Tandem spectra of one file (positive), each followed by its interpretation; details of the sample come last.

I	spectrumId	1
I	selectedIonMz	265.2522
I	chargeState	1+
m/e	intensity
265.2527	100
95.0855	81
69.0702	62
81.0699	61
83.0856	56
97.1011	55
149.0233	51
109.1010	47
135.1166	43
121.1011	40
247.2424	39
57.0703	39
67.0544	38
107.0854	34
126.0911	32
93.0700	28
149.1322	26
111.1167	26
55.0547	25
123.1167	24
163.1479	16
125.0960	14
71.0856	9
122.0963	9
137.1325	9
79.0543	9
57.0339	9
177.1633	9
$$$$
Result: [M+H-H2O]+ of FA 18:1, C18H34O2; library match, given at the level the spectrum supports. Double-bond position and branching are not determined. RT 158 s.
Annotated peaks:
m/z 265.2527 precursor
m/z 247.2424 C18H31+ loss of H2O
m/z 177.1633 C13H21+ loss of C5H12O
m/z 163.1479 C12H19+
m/z 149.1322 C11H17+
m/z 137.1325 C10H17+
m/z 135.1166 C10H15+
m/z 125.0960 C8H13O+
m/z 123.1167 C9H15+
m/z 121.1011 C9H13+
m/z 111.1167 C8H15+
m/z 109.1010 C8H13+
m/z 107.0854 C8H11+
m/z 97.1011 C7H13+
m/z 95.0855 C7H11+
m/z 93.0700 C7H9+
m/z 83.0856 C6H11+
m/z 81.0699 C6H9+
m/z 79.0543 C6H7+
m/z 71.0856 C5H11+
m/z 69.0702 C5H9+
m/z 67.0544 C5H7+
m/z 57.0703 C4H9+
m/z 57.0339 C3H5O+
m/z 55.0547 C4H7+

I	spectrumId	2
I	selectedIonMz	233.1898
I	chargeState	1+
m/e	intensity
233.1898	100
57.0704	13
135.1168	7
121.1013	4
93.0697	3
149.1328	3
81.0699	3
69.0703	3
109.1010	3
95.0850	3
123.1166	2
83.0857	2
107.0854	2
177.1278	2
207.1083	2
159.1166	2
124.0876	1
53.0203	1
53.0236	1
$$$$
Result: Ion formula C16H25O+; adduct and structure open. Class: Prenol lipids. RT 158 s.
Annotated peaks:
m/z 233.1898 precursor
m/z 177.1278 C12H17O+ loss of C4H8
m/z 159.1166 C12H15+ loss of C4H10O
m/z 149.1328 C11H17+ loss of C5H8O
m/z 135.1168 C10H15+ loss of C6H10O
m/z 123.1166 C9H15+
m/z 121.1013 C9H13+
m/z 109.1010 C8H13+
m/z 107.0854 C8H11+
m/z 95.0850 C7H11+
m/z 93.0697 C7H9+
m/z 83.0857 C6H11+
m/z 81.0699 C6H9+
m/z 69.0703 C5H9+
m/z 57.0704 C4H9+

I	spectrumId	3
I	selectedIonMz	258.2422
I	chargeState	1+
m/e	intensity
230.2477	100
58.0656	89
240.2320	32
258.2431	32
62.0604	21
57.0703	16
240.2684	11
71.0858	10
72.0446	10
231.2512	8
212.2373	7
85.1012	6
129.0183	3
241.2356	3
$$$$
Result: Likely formula C15H31NO2 ([M+H]+, ion C15H32NO2+). RT 155 s.
Ranked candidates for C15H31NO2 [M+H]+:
0.20 CCCCCCCCCCCCN(C=O)CCO (in silico)
0.80 other
Annotated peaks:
m/z 258.2431 precursor
m/z 240.2320 C15H30NO+ loss of H2O
m/z 230.2477 C14H32NO+ loss of CO
m/z 212.2373 C14H30N+ loss of CH2O2
m/z 85.1012 C6H13+
m/z 72.0446 C3H6NO+
m/z 71.0858 C5H11+
m/z 62.0604 C2H8NO+
m/z 58.0656 C3H8N+
m/z 57.0703 C4H9+

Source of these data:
Mass spectrometer: Q Exactive
Method: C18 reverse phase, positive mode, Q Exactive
Run type: blank
Dataset: ONR Primary - Stool
